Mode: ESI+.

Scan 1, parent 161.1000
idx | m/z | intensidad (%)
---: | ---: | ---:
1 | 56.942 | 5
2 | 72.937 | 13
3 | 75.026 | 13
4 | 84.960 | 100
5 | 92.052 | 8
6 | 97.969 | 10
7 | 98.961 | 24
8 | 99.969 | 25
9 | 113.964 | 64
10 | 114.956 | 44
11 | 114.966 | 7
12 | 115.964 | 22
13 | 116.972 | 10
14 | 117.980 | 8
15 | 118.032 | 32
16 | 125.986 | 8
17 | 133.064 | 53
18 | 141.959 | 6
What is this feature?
Not annotated. Elutes at 4.0 min.

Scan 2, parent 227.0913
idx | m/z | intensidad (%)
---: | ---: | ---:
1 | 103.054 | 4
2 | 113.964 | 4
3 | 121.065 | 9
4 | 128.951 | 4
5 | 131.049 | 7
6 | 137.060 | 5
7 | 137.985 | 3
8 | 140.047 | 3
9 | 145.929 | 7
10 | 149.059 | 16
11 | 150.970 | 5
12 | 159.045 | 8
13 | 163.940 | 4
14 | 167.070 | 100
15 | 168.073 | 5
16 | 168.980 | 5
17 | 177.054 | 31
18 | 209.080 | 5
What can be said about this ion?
Ion C11H15O5+, likely [M+H]+ of C11H14O5; structure open. Confidence 0.97. Elutes at 3.7 min.
Peak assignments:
  103.054: C8H7+ loss of C3H8O5
  121.065: C8H9O+ loss of C3H6O4
  131.049: C9H7O+ loss of C2H8O4
  137.060: C8H9O2+ loss of C3H6O3
  149.059: C9H9O2+ loss of C2H6O3
  159.045: C10H7O2+ loss of CH8O3
  167.070: C9H11O3+ loss of C2H4O2
  177.054: C10H9O3+ loss of CH6O2
  209.080: C11H13O4+ loss of H2O

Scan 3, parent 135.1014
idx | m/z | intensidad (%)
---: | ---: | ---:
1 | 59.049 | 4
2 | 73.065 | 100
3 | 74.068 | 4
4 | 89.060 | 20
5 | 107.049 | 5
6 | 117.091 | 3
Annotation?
Composition C6H15O3+; not identified further. Class: Organooxygen compounds. Confidence 1.00. Elutes at 3.4 min.
Peak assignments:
  73.065: C4H9O+ loss of C2H6O2
  89.060: C4H9O2+ loss of C2H6O

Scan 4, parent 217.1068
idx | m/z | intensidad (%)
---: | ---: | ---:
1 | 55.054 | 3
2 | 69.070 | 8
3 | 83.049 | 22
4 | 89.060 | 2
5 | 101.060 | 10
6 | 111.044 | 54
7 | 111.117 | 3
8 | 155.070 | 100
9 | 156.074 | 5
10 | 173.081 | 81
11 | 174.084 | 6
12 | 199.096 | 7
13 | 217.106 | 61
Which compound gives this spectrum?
Composition C10H17O5+; not identified further. Confidence 0.99. Elutes at 3.3 min.
Peak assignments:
  69.070: C5H9+ loss of C5H8O5
  83.049: C5H7O+ loss of C5H10O4
  101.060: C5H9O2+ loss of C5H8O3
  111.044: C6H7O2+ loss of C4H10O3
  155.070: C8H11O3+ loss of C2H6O2
  173.081: C8H13O4+ loss of C2H4O
  199.096: C10H15O4+ loss of H2O
  217.106: C10H17O5+ (precursor)

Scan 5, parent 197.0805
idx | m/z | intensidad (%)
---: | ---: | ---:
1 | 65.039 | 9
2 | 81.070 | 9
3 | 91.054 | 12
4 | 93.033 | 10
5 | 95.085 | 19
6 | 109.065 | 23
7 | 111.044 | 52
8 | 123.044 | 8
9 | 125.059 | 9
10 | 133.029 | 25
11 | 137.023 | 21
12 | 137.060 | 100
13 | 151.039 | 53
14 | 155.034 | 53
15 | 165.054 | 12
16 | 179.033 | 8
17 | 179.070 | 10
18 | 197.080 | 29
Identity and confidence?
Ion C10H13O4+, likely [M+H]+ of C10H12O4; structure open. Confidence 0.84. Elutes at 4.6 min.
Peak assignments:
  65.039: C5H5+ loss of C5H8O4
  81.070: C6H9+ loss of C4H4O4
  91.054: C7H7+ loss of C3H6O4
  93.033: C6H5O+ loss of C4H8O3
  95.085: C7H11+ loss of C3H2O4
  109.065: C7H9O+ loss of C3H4O3
  111.044: C6H7O2+ loss of C4H6O2
  123.044: C7H7O2+ loss of C3H6O2
  125.059: C7H9O2+ loss of C3H4O2
  133.029: C8H5O2+ loss of C2H8O2
  137.023: C7H5O3+ loss of C3H8O
  137.060: C8H9O2+ loss of C2H4O2
  151.039: C8H7O3+ loss of C2H6O
  155.034: C7H7O4+ loss of C3H6
  165.054: C9H9O3+ loss of CH4O
  179.070: C10H11O3+ loss of H2O
  197.080: C10H13O4+ (precursor)

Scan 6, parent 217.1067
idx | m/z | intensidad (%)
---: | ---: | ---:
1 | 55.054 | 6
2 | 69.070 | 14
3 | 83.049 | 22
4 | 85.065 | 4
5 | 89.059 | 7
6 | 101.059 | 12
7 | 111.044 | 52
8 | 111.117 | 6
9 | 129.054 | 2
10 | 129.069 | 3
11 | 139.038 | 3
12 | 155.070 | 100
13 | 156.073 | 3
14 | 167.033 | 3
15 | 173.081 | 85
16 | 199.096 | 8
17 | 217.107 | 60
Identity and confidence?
Composition C10H17O5+; not identified further. Confidence 0.99. Elutes at 4.6 min.
Peak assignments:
  55.054: C4H7+ loss of C6H10O5
  69.070: C5H9+ loss of C5H8O5
  83.049: C5H7O+ loss of C5H10O4
  89.059: C4H9O2+ loss of C6H8O3
  101.059: C5H9O2+ loss of C5H8O3
  111.044: C6H7O2+ loss of C4H10O3
  111.117: C8H15+ loss of C2H2O5
  155.070: C8H11O3+ loss of C2H6O2
  173.081: C8H13O4+ loss of C2H4O
  199.096: C10H15O4+ loss of H2O
  217.107: C10H17O5+ (precursor)

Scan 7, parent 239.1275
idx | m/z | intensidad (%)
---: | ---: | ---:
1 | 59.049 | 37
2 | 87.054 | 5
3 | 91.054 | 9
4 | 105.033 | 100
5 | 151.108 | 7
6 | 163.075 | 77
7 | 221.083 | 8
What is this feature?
Ion C13H19O4+, likely [M+H]+ of C13H18O4; structure open. Confidence 0.98. Elutes at 5.8 min.
Candidates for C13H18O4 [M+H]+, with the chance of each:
  2-[2-(2-methoxyethoxy)ethoxy]-1-phenylethanone, COCCOCCOCC(=O)c1ccccc1: 0.14
  1-(2-hydroxypropoxy)propan-2-yl benzoate, CC(O)COCC(C)OC(=O)c1ccccc1: 0.09
  none of these: 0.77
Peak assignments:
  59.049: C3H7O+ loss of C10H12O3
  91.054: C7H7+ loss of C6H12O4
  105.033: C7H5O+ loss of C6H14O3
  163.075: C10H11O2+ loss of C3H8O2

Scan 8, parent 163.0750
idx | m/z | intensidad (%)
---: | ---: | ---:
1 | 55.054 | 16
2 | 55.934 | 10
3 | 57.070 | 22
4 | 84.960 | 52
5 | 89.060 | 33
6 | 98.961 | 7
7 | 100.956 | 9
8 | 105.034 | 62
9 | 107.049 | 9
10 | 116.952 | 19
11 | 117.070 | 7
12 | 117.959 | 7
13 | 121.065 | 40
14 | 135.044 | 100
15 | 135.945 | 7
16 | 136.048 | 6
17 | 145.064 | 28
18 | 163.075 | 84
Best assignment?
Composition C10H11O2+; not identified further. Confidence 1.00. Elutes at 4.3 min.
Peak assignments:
  55.054: C4H7+ loss of C6H4O2
  105.034: C7H5O+ loss of C3H6O
  107.049: C7H7O+ loss of C3H4O
  117.070: C9H9+ loss of CH2O2
  121.065: C8H9O+ loss of C2H2O
  135.044: C8H7O2+ loss of C2H4
  145.064: C10H9O+ loss of H2O
  163.075: C10H11O2+ (precursor)

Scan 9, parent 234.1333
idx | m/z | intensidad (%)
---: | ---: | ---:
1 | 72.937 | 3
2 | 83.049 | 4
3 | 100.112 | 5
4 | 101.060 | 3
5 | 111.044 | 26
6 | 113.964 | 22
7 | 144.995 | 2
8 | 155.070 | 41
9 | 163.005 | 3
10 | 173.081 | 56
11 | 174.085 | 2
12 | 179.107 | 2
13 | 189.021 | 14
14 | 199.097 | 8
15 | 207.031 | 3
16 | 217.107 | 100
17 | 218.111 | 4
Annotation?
Composition C10H20NO5+; not identified further. Confidence 1.00. Elutes at 3.6 min.
Peak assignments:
  83.049: C5H7O+ loss of C5H13NO4
  111.044: C6H7O2+ loss of C4H13NO3
  155.070: C8H11O3+ loss of C2H9NO2
  173.081: C8H13O4+ loss of C2H7NO
  199.097: C10H15O4+ loss of H2O + NH3
  217.107: C10H17O5+ loss of NH3

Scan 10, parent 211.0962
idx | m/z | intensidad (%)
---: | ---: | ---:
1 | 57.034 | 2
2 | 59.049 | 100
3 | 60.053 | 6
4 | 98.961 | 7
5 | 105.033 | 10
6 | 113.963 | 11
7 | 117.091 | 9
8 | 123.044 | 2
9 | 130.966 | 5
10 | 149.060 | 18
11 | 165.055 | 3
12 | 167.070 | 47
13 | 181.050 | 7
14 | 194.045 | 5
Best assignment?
Ion C11H15O4+, likely [M+H]+ of C11H14O4; structure open. Confidence 0.79. Elutes at 3.8 min.
Peak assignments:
  59.049: C3H7O+ loss of C8H8O3
  105.033: C7H5O+ loss of C4H10O3
  149.060: C9H9O2+ loss of C2H6O2
  167.070: C9H11O3+ loss of C2H4O
  181.050: C9H9O4+ loss of C2H6

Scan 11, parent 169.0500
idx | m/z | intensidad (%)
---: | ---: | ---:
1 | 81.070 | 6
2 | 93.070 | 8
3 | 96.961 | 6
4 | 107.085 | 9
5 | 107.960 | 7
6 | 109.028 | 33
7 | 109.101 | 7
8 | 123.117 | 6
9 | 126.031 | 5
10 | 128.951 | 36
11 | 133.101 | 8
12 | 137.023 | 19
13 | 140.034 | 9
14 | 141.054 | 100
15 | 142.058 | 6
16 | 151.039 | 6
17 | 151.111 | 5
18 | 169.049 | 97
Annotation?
Ion C8H9O4+, likely [M+H]+ of C8H8O4; structure open. Confidence 0.97. Elutes at 3.7 min.
Candidates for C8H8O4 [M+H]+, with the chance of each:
  2,6-Dimethoxyquinone, COC1=CC(=O)C=C(OC)C1=O: 0.16
  2,5-Dimethoxy-1,4-benzoquinone, COC1=CC(=O)C(OC)=CC1=O: 0.10
  4,5-dimethoxycyclohexa-3,5-diene-1,2-dione, COC1=CC(=O)C(=O)C=C1OC: 0.04
  3,5-dimethoxycyclohexa-3,5-diene-1,2-dione, COC1=CC(=O)C(=O)C(OC)=C1: 0.04
  none of these: 0.66
Peak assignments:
  81.070: C6H9+ loss of C2O4
  109.028: C6H5O2+ loss of C2H4O2
  137.023: C7H5O3+ loss of CH4O
  141.054: C7H9O3+ loss of CO
  151.039: C8H7O3+ loss of H2O
  169.049: C8H9O4+ (precursor)

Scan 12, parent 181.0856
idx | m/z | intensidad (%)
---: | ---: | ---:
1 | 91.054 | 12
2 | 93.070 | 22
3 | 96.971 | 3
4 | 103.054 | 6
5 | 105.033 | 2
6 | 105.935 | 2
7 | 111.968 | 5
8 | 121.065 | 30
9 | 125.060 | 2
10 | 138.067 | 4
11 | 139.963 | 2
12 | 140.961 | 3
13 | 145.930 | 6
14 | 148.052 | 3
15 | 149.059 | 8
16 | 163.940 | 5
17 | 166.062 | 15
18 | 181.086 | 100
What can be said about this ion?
Composition C10H13O3+; not identified further. Confidence 0.98. Elutes at 6.1 min.
Peak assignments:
  91.054: C7H7+ loss of C3H6O3
  93.070: C7H9+ loss of C3H4O3
  103.054: C8H7+ loss of C2H6O3
  105.033: C7H5O+ loss of C3H8O2
  121.065: C8H9O+ loss of C2H4O2
  125.060: C7H9O2+ loss of C3H4O
  138.067: C8H10O2+•
  149.059: C9H9O2+ loss of CH4O
  166.062: C9H10O3+•
  181.086: C10H13O3+ (precursor)

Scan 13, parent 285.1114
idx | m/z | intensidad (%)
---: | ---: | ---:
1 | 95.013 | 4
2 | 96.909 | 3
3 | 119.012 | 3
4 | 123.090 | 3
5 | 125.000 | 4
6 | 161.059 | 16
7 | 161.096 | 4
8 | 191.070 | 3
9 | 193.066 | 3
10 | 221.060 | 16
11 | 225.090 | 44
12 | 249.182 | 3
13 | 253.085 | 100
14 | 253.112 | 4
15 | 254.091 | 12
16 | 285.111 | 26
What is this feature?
Composition C17H17O4+; not identified further. Confidence 1.00. Elutes at 5.4 min.
Peak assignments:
  161.059: C10H9O2+ loss of C7H8O2
  161.096: C11H13O+ loss of C6H4O3
  221.060: C15H9O2+ loss of C2H8O2
  225.090: C15H13O2+ loss of C2H4O2
  253.085: C16H13O3+ loss of CH4O
  285.111: C17H17O4+ (precursor)

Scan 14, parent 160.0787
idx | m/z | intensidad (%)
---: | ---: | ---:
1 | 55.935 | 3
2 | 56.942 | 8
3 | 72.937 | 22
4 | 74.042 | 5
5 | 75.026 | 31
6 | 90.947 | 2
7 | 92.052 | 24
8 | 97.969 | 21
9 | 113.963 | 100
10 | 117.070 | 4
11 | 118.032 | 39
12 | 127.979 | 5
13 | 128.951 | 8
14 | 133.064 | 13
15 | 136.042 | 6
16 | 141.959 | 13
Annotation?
No confident match or formula. Elutes at 6.8 min.

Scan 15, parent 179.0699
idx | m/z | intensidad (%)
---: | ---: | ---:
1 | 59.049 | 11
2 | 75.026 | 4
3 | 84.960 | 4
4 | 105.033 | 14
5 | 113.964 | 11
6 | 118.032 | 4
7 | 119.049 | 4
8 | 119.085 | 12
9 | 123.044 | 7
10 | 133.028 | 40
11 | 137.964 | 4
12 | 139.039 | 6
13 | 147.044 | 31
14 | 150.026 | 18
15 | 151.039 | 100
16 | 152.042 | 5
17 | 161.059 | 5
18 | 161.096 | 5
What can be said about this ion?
Composition C10H11O3+; not identified further. Confidence 1.00. Elutes at 5.3 min.
Peak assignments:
  59.049: C3H7O+ loss of C7H4O2
  105.033: C7H5O+ loss of C3H6O2
  123.044: C7H7O2+ loss of C3H4O
  133.028: C8H5O2+ loss of C2H6O
  139.039: C7H7O3+ loss of C3H4
  147.044: C9H7O2+ loss of CH4O
  151.039: C8H7O3+ loss of C2H4
  161.059: C10H9O2+ loss of H2O

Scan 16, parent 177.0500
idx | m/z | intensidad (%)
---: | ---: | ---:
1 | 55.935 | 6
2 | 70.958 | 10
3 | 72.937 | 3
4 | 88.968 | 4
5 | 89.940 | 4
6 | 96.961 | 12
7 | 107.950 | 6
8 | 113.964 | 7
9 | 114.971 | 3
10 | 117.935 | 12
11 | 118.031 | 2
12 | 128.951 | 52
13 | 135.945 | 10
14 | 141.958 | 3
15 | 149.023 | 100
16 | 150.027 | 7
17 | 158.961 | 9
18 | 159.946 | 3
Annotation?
Unknown. Elutes at 5.8 min.

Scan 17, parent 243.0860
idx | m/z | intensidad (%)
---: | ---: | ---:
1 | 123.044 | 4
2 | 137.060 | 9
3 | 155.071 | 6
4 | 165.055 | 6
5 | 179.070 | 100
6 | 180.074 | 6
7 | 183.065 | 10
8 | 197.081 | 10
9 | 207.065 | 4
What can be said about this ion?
Ion C11H15O6+, likely [M+H]+ of C11H14O6; structure open. Confidence 0.99. Elutes at 3.3 min.
Peak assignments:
  137.060: C8H9O2+ loss of C3H6O4
  155.071: C8H11O3+ loss of C3H4O3
  165.055: C9H9O3+ loss of C2H6O3
  179.070: C10H11O3+ loss of CH2O2 + H2O
  183.065: C9H11O4+ loss of C2H4O2
  197.081: C10H13O4+ loss of CH2O2

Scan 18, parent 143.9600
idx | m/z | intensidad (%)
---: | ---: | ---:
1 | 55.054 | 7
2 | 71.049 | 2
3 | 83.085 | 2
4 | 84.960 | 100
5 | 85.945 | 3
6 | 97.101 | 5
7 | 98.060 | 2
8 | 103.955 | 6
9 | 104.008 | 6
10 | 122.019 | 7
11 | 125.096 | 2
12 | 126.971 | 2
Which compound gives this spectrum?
No annotation. Elutes at 3.4 min.

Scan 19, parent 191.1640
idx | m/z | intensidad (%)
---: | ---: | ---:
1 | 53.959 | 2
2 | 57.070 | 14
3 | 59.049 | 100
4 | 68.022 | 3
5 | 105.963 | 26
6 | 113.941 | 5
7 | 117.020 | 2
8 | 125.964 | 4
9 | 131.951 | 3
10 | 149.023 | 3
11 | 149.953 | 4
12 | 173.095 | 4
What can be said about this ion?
Ion C10H23O3+, likely [M+H]+ of C10H22O3; structure open. Class: Organooxygen compounds. Confidence 0.90. Elutes at 5.3 min.
Candidates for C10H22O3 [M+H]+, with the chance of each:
  1-(1-butoxypropan-2-yloxy)propan-2-ol, CCCCOCC(C)OCC(C)O: 0.20
  2-(2-butoxypropoxy)propan-1-ol, CCCCOC(C)COC(C)CO: 0.04
  none of these: 0.76
Peak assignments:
  57.070: C4H9+ loss of C6H14O3
  59.049: C3H7O+ loss of C7H16O2

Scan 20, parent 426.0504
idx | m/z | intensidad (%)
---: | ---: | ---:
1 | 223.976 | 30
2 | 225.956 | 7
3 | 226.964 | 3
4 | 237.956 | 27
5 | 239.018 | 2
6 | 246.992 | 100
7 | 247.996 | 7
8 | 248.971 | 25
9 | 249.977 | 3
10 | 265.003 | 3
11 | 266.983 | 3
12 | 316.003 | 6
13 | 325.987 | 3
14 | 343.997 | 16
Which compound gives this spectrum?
Unassigned. Elutes at 4.3 min.

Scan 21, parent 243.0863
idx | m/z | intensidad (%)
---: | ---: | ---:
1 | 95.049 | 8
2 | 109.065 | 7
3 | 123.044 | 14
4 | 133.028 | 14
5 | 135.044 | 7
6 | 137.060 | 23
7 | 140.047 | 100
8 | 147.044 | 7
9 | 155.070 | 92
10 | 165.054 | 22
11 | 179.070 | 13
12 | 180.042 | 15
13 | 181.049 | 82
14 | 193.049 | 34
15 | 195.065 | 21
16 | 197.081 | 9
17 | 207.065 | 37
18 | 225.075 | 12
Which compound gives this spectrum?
Ion C11H15O6+, likely [M+H]+ of C11H14O6; structure open. Class: Organooxygen compounds. Confidence 0.99. Elutes at 3.9 min.
Candidates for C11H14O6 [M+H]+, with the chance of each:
  2,3-dihydroxy-1-(4-hydroxy-3,5-dimethoxyphenyl)propan-1-one, COc1cc(C(=O)C(O)CO)cc(OC)c1O: 0.48
  methyl 2-hydroxy-2-(4-hydroxy-3,5-dimethoxyphenyl)acetate, COC(=O)C(O)c1cc(OC)c(O)c(OC)c1: 0.04
  none of these: 0.48
Peak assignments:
  95.049: C6H7O+ loss of C5H8O5
  109.065: C7H9O+ loss of C4H6O5
  123.044: C7H7O2+ loss of C4H8O4
  133.028: C8H5O2+ loss of C3H10O4
  135.044: C8H7O2+ loss of C3H8O4
  137.060: C8H9O2+ loss of C3H6O4
  140.047: C7H8O3+•
  147.044: C9H7O2+ loss of C2H8O4
  155.070: C8H11O3+ loss of C3H4O3
  165.054: C9H9O3+ loss of C2H6O3
  179.070: C10H11O3+ loss of CH2O2 + H2O
  180.042: C9H8O4+•
  181.049: C9H9O4+ loss of C2H6O2
  193.049: C10H9O4+ loss of CH6O2
  195.065: C10H11O4+ loss of CH4O2
  197.081: C10H13O4+ loss of CH2O2
  207.065: C11H11O4+ loss of 2 H2O
  225.075: C11H13O5+ loss of H2O

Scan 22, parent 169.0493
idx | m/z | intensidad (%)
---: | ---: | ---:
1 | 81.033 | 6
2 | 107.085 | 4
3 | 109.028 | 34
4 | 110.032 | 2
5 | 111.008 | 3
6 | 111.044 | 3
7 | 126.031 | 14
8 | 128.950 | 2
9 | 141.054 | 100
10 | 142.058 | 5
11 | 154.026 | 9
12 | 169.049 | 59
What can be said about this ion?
Composition C8H9O4+; not identified further. Confidence 1.00. Elutes at 4.6 min.
Peak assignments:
  81.033: C5H5O+ loss of C3H4O3
  109.028: C6H5O2+ loss of C2H4O2
  126.031: C6H6O3+•
  141.054: C7H9O3+ loss of CO
  169.049: C8H9O4+ (precursor)

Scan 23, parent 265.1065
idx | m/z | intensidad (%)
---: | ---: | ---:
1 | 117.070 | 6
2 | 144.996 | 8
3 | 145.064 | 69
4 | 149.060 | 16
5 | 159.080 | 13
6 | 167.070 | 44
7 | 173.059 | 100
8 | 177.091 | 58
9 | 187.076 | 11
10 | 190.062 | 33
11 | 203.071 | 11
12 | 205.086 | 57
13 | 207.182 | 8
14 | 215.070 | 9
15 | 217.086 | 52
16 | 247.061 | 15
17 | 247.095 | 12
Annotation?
Composition C14H17O5+; not identified further. Confidence 1.00. Elutes at 6.8 min.
Peak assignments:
  117.070: C9H9+ loss of C5H8O5
  145.064: C10H9O+ loss of C4H8O4
  149.060: C9H9O2+ loss of C5H8O3
  159.080: C11H11O+ loss of C3H6O4
  167.070: C9H11O3+ loss of C5H6O2
  173.059: C11H9O2+ loss of C3H8O3
  177.091: C11H13O2+ loss of C3H4O3
  187.076: C12H11O2+ loss of C2H6O3
  190.062: C11H10O3+•
  203.071: C12H11O3+ loss of C2H6O2
  205.086: C12H13O3+ loss of C2H4O2
  215.070: C13H11O3+ loss of CH6O2
  217.086: C13H13O3+ loss of CH4O2

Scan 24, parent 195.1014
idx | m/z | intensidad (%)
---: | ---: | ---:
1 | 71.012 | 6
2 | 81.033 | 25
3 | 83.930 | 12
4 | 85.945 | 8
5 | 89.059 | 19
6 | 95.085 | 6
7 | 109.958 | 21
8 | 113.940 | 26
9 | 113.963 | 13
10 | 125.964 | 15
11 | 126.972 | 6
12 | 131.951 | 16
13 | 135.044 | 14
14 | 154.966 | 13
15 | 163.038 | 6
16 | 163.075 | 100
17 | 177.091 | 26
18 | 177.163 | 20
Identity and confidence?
Ion C11H15O3+, likely [M+H]+ of C11H14O3; structure open. Confidence 0.91. Elutes at 5.6 min.
Peak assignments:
  71.012: C3H3O2+ loss of C8H12O
  81.033: C5H5O+ loss of C6H10O2
  95.085: C7H11+ loss of C4H4O3
  135.044: C8H7O2+ loss of C3H8O
  163.075: C10H11O2+ loss of CH4O
  177.091: C11H13O2+ loss of H2O

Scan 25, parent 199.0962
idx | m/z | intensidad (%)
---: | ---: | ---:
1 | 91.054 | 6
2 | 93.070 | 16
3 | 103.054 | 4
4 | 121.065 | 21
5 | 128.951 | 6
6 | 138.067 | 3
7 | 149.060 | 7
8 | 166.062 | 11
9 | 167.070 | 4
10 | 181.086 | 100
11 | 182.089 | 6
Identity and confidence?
Ion C10H15O4+, likely [M+H]+ of C10H14O4; structure open. Class: Phenols. Confidence 0.98. Elutes at 6.1 min.
Peak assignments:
  91.054: C7H7+ loss of C3H8O4
  93.070: C7H9+ loss of C3H6O4
  121.065: C8H9O+ loss of C2H6O3
  149.060: C9H9O2+ loss of CH6O2
  166.062: C9H10O3+•
  181.086: C10H13O3+ loss of H2O

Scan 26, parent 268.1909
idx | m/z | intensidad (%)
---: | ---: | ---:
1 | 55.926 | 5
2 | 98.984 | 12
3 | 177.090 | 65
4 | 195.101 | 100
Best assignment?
Composition C15H26NO3+; not identified further. Confidence 0.99. Elutes at 6.1 min.
Peak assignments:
  195.101: C11H15O3+ loss of C4H11N

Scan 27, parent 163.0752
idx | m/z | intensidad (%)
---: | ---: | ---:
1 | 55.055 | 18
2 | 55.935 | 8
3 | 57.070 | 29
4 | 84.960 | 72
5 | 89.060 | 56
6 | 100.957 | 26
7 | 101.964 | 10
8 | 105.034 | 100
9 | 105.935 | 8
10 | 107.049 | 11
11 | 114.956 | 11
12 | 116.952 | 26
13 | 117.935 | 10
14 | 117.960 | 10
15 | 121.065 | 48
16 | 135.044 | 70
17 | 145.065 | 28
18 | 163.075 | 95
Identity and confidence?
Ion C10H11O2+, likely [M+H]+ of C10H10O2; structure open. Confidence 0.90. Elutes at 6.1 min.
Candidates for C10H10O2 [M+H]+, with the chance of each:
  Benzoylacetone, CC(=O)CC(=O)c1ccccc1: 0.17
  2,3-dimethyl-1,4-benzodioxine, CC1=C(C)Oc2ccccc2O1: 0.06
  8-methyl-3-oxatricyclo[5.2.1.02,6]deca-4,8-dien-10-one, CC1=CC2C(=O)C1C1C=COC21: 0.06
  none of these: 0.71
Peak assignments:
  55.055: C4H7+ loss of C6H4O2
  105.034: C7H5O+ loss of C3H6O
  107.049: C7H7O+ loss of C3H4O
  121.065: C8H9O+ loss of C2H2O
  135.044: C8H7O2+ loss of C2H4
  145.065: C10H9O+ loss of H2O
  163.075: C10H11O2+ (precursor)

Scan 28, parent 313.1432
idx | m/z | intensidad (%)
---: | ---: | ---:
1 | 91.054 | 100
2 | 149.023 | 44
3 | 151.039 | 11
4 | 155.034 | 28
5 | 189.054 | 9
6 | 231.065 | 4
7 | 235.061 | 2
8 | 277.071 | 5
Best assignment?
[M+H]+ of C19H20O4: Benzyl butyl phthalate, CCCCOC(=O)c1ccccc1C(=O)OCc1ccccc1, or an isomer much like it. Class: Benzene and substituted derivatives. Confidence 0.93. Elutes at 3.4 min.
Candidates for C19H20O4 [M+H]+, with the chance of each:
  Benzyl butyl phthalate, CCCCOC(=O)c1ccccc1C(=O)OCc1ccccc1: 0.46
  none of these: 0.54
Peak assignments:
  91.054: C7H7+
  149.023: C8H5O3+ loss of C11H16O
  151.039: C8H7O3+ loss of C11H14O
  155.034: C7H7O4+ loss of C12H14
  189.054: C11H9O3+ loss of C8H12O

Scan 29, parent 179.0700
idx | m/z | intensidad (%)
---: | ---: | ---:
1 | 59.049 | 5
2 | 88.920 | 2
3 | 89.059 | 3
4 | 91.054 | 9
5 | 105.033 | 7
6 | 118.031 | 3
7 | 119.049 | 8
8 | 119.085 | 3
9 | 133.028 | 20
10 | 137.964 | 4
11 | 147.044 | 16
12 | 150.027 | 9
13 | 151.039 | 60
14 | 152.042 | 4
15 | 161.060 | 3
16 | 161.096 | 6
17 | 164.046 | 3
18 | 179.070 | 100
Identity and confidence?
Composition C10H11O3+; not identified further. Confidence 1.00. Elutes at 3.1 min.
Peak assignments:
  59.049: C3H7O+ loss of C7H4O2
  91.054: C7H7+ loss of C3H4O3
  105.033: C7H5O+ loss of C3H6O2
  119.049: C8H7O+ loss of C2H4O2
  133.028: C8H5O2+ loss of C2H6O
  147.044: C9H7O2+ loss of CH4O
  151.039: C8H7O3+ loss of C2H4
  161.060: C10H9O2+ loss of H2O
  179.070: C10H11O3+ (precursor)

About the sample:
Listed for the study as a whole: Bacteria, Fungi
Mass spectrometer: Q Exactive Plus
Preparation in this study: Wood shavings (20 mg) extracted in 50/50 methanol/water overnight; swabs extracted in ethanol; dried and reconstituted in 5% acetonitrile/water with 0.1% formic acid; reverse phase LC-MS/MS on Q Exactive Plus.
Method: reverse phase LC-MS/MS, Q Exactive Plus
Extract: 50% methanol soak
Material: wood shavings extract
Data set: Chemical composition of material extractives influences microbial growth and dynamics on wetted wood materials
